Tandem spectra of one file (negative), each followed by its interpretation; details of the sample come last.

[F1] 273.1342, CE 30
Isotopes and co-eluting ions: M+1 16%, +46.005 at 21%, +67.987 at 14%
53.9358 (20)
57.0349 (27) <C3H5O->
59.0138 (100) <C2H3O2->
87.0087 (52) <C3H3O3->
99.0443 (19) <C5H7O2->
129.0561 (26) <C6H9O3->
169.0871 (30) <C9H13O3->
213.0778 (76)
235.2186 (20)
273.1357 (84) <precursor>
Interpretation: Composition C13H21O6-; not identified further. Confidence 1.00. Observed at 17.6 min.

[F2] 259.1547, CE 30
57.0346 (20) <C3H5O->
59.0138 (54) <C2H3O2->
73.0296 (23) <C3H5O2->
87.0086 (100) <C3H3O3->
99.0454 (21) <C5H7O2->
105.0198 (16) <C3H5O4->
179.1333 (18)
259.1518 (41)
Interpretation: Composition C13H23O5-; not identified further. Confidence 1.00. Observed at 17.6 min.

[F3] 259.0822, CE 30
59.0139 (87) <C2H3O2->
73.0294 (22) <C3H5O2->
87.0086 (100) <C3H3O3->
99.0455 (24) <C5H7O2->
170.7930 (20)
Interpretation: Composition C11H15O7-; not identified further. Confidence 0.99. Observed at 17.6 min.

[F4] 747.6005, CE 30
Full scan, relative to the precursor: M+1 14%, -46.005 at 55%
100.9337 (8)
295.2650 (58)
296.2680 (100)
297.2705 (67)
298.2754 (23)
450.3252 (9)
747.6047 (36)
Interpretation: No annotation. Observed at 17.6 min.

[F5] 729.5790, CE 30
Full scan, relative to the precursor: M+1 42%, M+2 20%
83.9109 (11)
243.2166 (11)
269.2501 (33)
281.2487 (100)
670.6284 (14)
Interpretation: Unknown. Observed at 17.6 min.

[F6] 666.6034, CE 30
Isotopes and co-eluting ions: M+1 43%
100.9337 (29)
223.2053 (29)
255.2333 (73) <C16H31O2->
283.2651 (58) <C18H35O2->
364.3574 (57) <C24H46NO->
606.5812 (100) <C39H76NO3->
Interpretation: [M+CH3COO]- of Cer 39:1;O2, C39H77NO3. Confidence 0.90. Observed at 17.6 min.

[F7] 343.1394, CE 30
57.0350 (19) <C3H5O->
59.0138 (100) <C2H3O2->
65.9535 (20)
87.0090 (24) <C3H3O3->
244.8594 (16)
267.0674 (18)
317.8775 (17)
Interpretation: Composition C16H23O8-; not identified further. Confidence 0.99. Observed at 17.6 min.

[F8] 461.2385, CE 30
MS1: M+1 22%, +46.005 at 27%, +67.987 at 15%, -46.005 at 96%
59.0140 (100) <C2H3O2->
61.9882 (43)
113.0604 (35) <C6H9O2->
204.1949 (28)
430.7069 (29)
436.6528 (28)
Interpretation: Composition C22H37O10-; not identified further. Confidence 0.95. Observed at 17.6 min.

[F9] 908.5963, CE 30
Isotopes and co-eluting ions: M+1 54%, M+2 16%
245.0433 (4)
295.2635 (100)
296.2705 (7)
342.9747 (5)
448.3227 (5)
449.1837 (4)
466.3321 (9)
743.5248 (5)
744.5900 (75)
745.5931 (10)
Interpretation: No confident match or formula. Observed at 17.6 min.

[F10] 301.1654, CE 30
52.0498 (20)
57.0155 (21)
59.0138 (100) <C2H3O2->
121.0293 (60) <C7H5O2->
168.8238 (19)
Interpretation: Composition C15H25O6-; not identified further. Confidence 0.98. Observed at 17.6 min.

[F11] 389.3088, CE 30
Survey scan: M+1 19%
59.0139 (100) <C2H3O2->
87.0086 (3)
369.2831 (4)
Interpretation: Level 4: C22H46O3S | [M-H]-. Observed at 17.6 min.

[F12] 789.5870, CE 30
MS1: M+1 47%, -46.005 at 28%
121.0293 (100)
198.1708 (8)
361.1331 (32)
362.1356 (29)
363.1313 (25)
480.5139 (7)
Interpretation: Not annotated. Observed at 17.6 min.

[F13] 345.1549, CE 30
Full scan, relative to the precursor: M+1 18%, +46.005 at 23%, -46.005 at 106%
57.0346 (19) <C3H5O->
59.0138 (100) <C2H3O2->
87.0089 (32) <C3H3O3->
113.0594 (17)
256.8995 (16)
345.1561 (33) <precursor>
Interpretation: Composition C16H25O8-; not identified further. Confidence 0.97. Observed at 17.6 min.

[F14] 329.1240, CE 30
59.0139 (100) <C2H3O2->
87.0088 (33) <C3H3O3->
101.0240 (24) <C4H5O3->
Interpretation: Composition C15H21O8-; not identified further. Confidence 0.92. Observed at 17.6 min.

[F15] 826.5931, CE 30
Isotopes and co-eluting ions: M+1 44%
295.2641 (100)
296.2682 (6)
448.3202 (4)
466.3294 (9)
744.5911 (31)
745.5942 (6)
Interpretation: No annotation. Observed at 17.6 min.

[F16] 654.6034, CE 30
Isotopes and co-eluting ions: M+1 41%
139.8610 (4)
325.3122 (8)
350.3431 (22) <C23H44NO->
546.5634 (9) <C37H72NO->
562.5579 (14) <C37H72NO2->
594.5828 (100) <C38H76NO3->
595.5862 (6)
Interpretation: C40H80NO5-; most likely C38H77NO3 as [M+CH3COO]-. No structure assigned. Class: Sphingolipids. Confidence 0.96. Observed at 17.6 min.

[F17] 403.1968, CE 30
57.0346 (20) <C3H5O->
59.0138 (100) <C2H3O2->
87.0090 (23) <C3H3O3->
113.0608 (29) <C6H9O2->
284.1805 (18)
323.8819 (20)
Interpretation: Composition C19H31O9-; not identified further. Confidence 0.96. Observed at 17.6 min.

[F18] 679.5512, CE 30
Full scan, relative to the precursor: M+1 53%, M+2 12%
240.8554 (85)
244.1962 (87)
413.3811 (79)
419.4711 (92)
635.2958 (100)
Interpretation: Unknown. Observed at 17.6 min.

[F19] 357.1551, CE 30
59.0139 (100) <C2H3O2->
87.0088 (49) <C3H3O3->
103.8539 (29)
113.0610 (34) <C6H9O2->
143.0721 (36) <C7H11O3->
189.1937 (29)
Interpretation: Composition C17H25O8-; not identified further. Confidence 0.95. Observed at 17.6 min.

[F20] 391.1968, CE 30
59.0138 (100) <C2H3O2->
61.9883 (17)
113.0611 (15) <C6H9O2->
143.0709 (27) <C7H11O3->
214.8662 (16)
Interpretation: Composition C18H31O9-; not identified further. Confidence 0.91. Observed at 17.6 min.

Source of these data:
Source: Caenorhabditis elegans
Acquired on: Thermo Orbitrap ID-X Tribrid
Medium: NGM plates with OP50, 51 mM NaCl
Method: negative mode lipidomics, C18
Genotype: osm-8(dr170) mutant
Time: day 1 adult
Material: whole worms (day 1 adults)
This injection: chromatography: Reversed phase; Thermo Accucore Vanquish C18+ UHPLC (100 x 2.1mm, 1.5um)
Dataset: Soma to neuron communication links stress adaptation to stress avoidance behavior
